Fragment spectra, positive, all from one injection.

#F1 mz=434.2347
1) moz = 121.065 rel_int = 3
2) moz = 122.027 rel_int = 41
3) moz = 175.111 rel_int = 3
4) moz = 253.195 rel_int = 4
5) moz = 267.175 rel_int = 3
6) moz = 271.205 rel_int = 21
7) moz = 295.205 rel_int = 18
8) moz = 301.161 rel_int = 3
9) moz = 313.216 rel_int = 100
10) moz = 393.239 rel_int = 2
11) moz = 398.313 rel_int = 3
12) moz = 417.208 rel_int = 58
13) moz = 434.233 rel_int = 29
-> Precursor ion composition C24H36NO4S+; no structure assigned. Elutes at 12.8 min.
Assigned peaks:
- m/z 434.233 C24H36NO4S+ (precursor)
- m/z 417.208 C24H33O4S+
- m/z 313.216 C21H29O2+
- m/z 295.205 C21H27O+
- m/z 271.205 C19H27O+

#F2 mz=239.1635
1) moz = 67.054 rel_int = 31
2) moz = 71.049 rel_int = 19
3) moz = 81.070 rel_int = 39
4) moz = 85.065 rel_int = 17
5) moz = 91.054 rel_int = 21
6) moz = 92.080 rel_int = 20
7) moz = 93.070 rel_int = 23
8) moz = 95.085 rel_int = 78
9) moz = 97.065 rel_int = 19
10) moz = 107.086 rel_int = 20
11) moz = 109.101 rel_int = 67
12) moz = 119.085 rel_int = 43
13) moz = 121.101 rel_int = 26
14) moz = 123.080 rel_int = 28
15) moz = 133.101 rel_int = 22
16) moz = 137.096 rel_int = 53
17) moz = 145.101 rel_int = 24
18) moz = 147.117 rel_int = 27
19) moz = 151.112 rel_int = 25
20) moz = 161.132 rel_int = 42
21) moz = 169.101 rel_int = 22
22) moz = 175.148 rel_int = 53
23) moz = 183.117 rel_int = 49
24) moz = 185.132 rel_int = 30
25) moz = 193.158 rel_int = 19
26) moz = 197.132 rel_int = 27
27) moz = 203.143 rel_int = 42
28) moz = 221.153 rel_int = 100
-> Ion formula C14H23O3+; adduct and structure open. Estimated probability 0.99. Elutes at 12.9 min.
Assigned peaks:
- m/z 221.153 C14H21O2+
- m/z 203.143 C14H19O+
- m/z 193.158 C13H21O+
- m/z 185.132 C14H17+
- m/z 175.148 C13H19+
- m/z 169.101 C13H13+
- m/z 161.132 C12H17+
- m/z 151.112 C10H15O+
- m/z 147.117 C11H15+
- m/z 145.101 C11H13+
- m/z 137.096 C9H13O+
- m/z 133.101 C10H13+
- m/z 123.080 C8H11O+
- m/z 121.101 C9H13+
- m/z 119.085 C9H11+
- m/z 109.101 C8H13+
- m/z 107.086 C8H11+
- m/z 97.065 C6H9O+
- m/z 95.085 C7H11+
- m/z 93.070 C7H9+
- m/z 91.054 C7H7+
- m/z 85.065 C5H9O+
- m/z 81.070 C6H9+
- m/z 71.049 C4H7O+
- m/z 67.054 C5H7+

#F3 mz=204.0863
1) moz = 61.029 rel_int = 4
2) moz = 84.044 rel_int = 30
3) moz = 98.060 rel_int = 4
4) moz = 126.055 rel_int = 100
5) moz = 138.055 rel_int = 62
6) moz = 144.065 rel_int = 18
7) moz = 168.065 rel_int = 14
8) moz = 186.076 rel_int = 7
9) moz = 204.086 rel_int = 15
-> Ion formula C8H14NO5+; adduct and structure open. Likely class: Organooxygen compounds. Estimated probability 1.00. Elutes at 13.0 min.
Assigned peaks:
- m/z 204.086 C8H14NO5+ (precursor)
- m/z 186.076 C8H12NO4+
- m/z 168.065 C8H10NO3+
- m/z 144.065 C6H10NO3+
- m/z 138.055 C7H8NO2+
- m/z 126.055 C6H8NO2+
- m/z 98.060 C5H8NO+
- m/z 84.044 C4H6NO+

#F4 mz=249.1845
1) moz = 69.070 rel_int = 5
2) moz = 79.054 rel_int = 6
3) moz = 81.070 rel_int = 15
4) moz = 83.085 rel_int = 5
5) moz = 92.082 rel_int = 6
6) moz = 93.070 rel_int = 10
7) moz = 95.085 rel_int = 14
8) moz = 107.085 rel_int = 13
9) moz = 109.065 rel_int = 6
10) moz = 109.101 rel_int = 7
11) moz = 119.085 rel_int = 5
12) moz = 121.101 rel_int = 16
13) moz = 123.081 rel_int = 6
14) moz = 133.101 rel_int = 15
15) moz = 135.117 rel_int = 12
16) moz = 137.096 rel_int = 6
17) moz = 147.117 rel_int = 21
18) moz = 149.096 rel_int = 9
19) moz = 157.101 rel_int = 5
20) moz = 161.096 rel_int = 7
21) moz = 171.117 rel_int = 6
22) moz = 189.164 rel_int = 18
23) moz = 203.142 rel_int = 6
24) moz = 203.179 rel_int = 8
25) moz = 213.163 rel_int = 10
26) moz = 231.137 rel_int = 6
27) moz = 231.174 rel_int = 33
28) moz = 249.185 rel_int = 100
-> Ion formula C16H25O2+; adduct and structure open. Estimated probability 1.00. Elutes at 13.0 min.
Assigned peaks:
- m/z 249.185 C16H25O2+ (precursor)
- m/z 231.174 C16H23O+
- m/z 213.163 C16H21+
- m/z 203.179 C15H23+
- m/z 203.142 C14H19O+
- m/z 189.164 C14H21+
- m/z 171.117 C13H15+
- m/z 161.096 C11H13O+
- m/z 149.096 C10H13O+
- m/z 147.117 C11H15+
- m/z 137.096 C9H13O+
- m/z 135.117 C10H15+
- m/z 133.101 C10H13+
- m/z 123.081 C8H11O+
- m/z 121.101 C9H13+
- m/z 119.085 C9H11+
- m/z 109.101 C8H13+
- m/z 109.065 C7H9O+
- m/z 107.085 C8H11+
- m/z 95.085 C7H11+
- m/z 93.070 C7H9+
- m/z 83.085 C6H11+
- m/z 81.070 C6H9+
- m/z 79.054 C6H7+
- m/z 69.070 C5H9+

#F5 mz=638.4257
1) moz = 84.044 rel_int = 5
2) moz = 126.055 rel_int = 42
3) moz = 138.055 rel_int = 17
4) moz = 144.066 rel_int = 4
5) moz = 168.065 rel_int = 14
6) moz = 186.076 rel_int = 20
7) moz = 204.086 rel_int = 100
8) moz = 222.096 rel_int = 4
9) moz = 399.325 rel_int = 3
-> Ion formula C35H60NO9+; adduct and structure open. Estimated probability 0.95. Elutes at 12.9 min.
Assigned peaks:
- m/z 204.086 C8H14NO5+
- m/z 186.076 C8H12NO4+
- m/z 168.065 C8H10NO3+
- m/z 138.055 C7H8NO2+
- m/z 126.055 C6H8NO2+
- m/z 84.044 C4H6NO+

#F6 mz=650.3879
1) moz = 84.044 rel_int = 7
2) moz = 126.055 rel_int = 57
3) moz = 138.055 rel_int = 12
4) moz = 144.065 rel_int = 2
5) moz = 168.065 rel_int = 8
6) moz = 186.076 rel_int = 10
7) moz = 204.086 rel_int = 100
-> Ion formula C35H56NO10+; adduct and structure open. Estimated probability 0.94. Elutes at 13.0 min.
Assigned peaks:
- m/z 204.086 C8H14NO5+
- m/z 186.076 C8H12NO4+
- m/z 168.065 C8H10NO3+
- m/z 138.055 C7H8NO2+
- m/z 126.055 C6H8NO2+
- m/z 84.044 C4H6NO+

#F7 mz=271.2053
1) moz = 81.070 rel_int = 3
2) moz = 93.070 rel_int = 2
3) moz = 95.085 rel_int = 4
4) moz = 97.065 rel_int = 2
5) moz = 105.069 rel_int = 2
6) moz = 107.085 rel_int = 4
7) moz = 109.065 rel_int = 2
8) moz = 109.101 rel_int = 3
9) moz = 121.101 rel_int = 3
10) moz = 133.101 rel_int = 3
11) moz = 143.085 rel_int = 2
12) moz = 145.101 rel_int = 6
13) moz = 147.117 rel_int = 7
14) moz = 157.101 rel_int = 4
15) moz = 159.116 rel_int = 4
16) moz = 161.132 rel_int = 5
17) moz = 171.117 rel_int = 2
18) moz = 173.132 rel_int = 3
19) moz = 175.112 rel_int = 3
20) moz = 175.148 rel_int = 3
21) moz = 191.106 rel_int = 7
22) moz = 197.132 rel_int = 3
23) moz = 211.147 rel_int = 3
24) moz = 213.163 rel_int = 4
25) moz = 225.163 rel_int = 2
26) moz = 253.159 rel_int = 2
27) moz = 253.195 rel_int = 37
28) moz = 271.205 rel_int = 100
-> Ion formula C19H27O+; adduct and structure open. Likely class: Steroids and steroid derivatives. Estimated probability 1.00. Elutes at 13.0 min.
Assigned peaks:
- m/z 271.205 C19H27O+ (precursor)
- m/z 253.195 C19H25+
- m/z 225.163 C17H21+
- m/z 213.163 C16H21+
- m/z 211.147 C16H19+
- m/z 197.132 C15H17+
- m/z 175.148 C13H19+
- m/z 175.112 C12H15O+
- m/z 173.132 C13H17+
- m/z 171.117 C13H15+
- m/z 161.132 C12H17+
- m/z 159.116 C12H15+
- m/z 157.101 C12H13+
- m/z 147.117 C11H15+
- m/z 145.101 C11H13+
- m/z 143.085 C11H11+
- m/z 133.101 C10H13+
- m/z 121.101 C9H13+
- m/z 109.101 C8H13+
- m/z 109.065 C7H9O+
- m/z 107.085 C8H11+
- m/z 105.069 C8H9+
- m/z 97.065 C6H9O+
- m/z 95.085 C7H11+
- m/z 93.070 C7H9+
- m/z 81.070 C6H9+

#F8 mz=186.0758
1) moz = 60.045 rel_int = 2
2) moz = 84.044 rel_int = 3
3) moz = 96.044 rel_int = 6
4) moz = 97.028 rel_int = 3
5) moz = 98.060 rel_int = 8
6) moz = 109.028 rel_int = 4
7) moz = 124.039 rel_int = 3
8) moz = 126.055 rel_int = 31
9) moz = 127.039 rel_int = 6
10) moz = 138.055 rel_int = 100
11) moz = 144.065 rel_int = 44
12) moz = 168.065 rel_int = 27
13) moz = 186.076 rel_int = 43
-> Ion formula C8H12NO4+; adduct and structure open. Likely class: Organooxygen compounds. Estimated probability 1.00. Elutes at 13.0 min.
Assigned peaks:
- m/z 186.076 C8H12NO4+ (precursor)
- m/z 168.065 C8H10NO3+
- m/z 144.065 C6H10NO3+
- m/z 138.055 C7H8NO2+
- m/z 127.039 C6H7O3+
- m/z 126.055 C6H8NO2+
- m/z 109.028 C6H5O2+
- m/z 98.060 C5H8NO+
- m/z 96.044 C5H6NO+

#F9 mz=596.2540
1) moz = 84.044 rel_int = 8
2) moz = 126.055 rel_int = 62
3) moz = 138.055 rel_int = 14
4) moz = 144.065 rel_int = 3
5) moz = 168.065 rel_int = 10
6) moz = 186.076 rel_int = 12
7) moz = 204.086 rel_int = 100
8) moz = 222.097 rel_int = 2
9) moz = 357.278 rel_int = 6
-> Ion formula probably C25H42NO15+. Estimated probability 0.81. Elutes at 12.9 min.
Assigned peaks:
- m/z 204.086 C8H14NO5+
- m/z 186.076 C8H12NO4+
- m/z 168.065 C8H10NO3+
- m/z 138.055 C7H8NO2+
- m/z 126.055 C6H8NO2+
- m/z 84.044 C4H6NO+

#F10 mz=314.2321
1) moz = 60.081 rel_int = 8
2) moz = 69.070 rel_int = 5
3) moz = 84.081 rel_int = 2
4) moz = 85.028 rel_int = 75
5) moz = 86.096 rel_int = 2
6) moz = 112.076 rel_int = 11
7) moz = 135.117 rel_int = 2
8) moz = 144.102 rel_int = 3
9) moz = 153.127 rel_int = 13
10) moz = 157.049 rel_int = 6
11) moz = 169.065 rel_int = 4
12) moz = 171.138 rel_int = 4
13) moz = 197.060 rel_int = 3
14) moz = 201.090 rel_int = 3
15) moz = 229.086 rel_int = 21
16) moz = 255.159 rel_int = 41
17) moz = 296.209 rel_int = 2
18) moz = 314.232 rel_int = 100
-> Fragments are those of a acylcarnitine. Mass fits CAR 10:1, C17H31NO4, as [M+H]+. Elutes at 12.8 min.
Assigned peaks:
- m/z 314.232 C17H32NO4+ (precursor)
- m/z 255.159 C14H23O4+
- m/z 171.138 C10H19O2+
- m/z 157.049 C7H9O4+
- m/z 153.127 C10H17O+
- m/z 112.076 C6H10NO+
- m/z 85.028 C4H5O2+
- m/z 69.070 C5H9+
- m/z 60.081 C3H10N+

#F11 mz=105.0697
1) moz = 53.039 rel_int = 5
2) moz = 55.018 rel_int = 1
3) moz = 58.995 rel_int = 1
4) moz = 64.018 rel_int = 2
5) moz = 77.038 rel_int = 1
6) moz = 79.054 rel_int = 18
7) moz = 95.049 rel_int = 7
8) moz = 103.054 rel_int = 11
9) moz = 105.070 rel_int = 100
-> Ion formula C8H9+; adduct and structure open. Estimated probability 1.00. Elutes at 13.0 min.
Assigned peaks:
- m/z 105.070 C8H9+ (precursor)
- m/z 79.054 C6H7+
- m/z 77.038 C6H5+
- m/z 53.039 C4H5+

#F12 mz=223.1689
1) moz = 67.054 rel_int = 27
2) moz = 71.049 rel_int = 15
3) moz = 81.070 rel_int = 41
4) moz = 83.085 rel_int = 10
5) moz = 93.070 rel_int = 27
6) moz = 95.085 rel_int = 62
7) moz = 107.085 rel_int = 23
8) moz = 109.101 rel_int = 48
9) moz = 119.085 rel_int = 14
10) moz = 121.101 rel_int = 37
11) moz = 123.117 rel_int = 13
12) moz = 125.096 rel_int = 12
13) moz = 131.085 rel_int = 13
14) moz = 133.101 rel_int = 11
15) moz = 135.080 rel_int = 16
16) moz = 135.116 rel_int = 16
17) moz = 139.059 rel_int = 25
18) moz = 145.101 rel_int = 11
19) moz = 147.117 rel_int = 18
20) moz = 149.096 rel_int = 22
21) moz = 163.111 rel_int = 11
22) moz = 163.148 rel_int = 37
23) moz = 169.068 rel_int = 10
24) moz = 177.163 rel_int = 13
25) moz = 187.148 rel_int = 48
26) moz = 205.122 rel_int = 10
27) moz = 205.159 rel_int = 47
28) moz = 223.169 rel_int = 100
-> Ion formula C14H23O2+; adduct and structure open. Estimated probability 1.00. Elutes at 12.9 min.
Assigned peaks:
- m/z 223.169 C14H23O2+ (precursor)
- m/z 205.159 C14H21O+
- m/z 187.148 C14H19+
- m/z 177.163 C13H21+
- m/z 163.148 C12H19+
- m/z 163.111 C11H15O+
- m/z 149.096 C10H13O+
- m/z 147.117 C11H15+
- m/z 145.101 C11H13+
- m/z 135.116 C10H15+
- m/z 135.080 C9H11O+
- m/z 133.101 C10H13+
- m/z 125.096 C8H13O+
- m/z 123.117 C9H15+
- m/z 121.101 C9H13+
- m/z 119.085 C9H11+
- m/z 109.101 C8H13+
- m/z 107.085 C8H11+
- m/z 95.085 C7H11+
- m/z 93.070 C7H9+
- m/z 83.085 C6H11+
- m/z 81.070 C6H9+
- m/z 71.049 C4H7O+
- m/z 67.054 C5H7+

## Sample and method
Organism or sample type: Homo sapiens
Method: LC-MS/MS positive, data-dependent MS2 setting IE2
Material: meconium
Project: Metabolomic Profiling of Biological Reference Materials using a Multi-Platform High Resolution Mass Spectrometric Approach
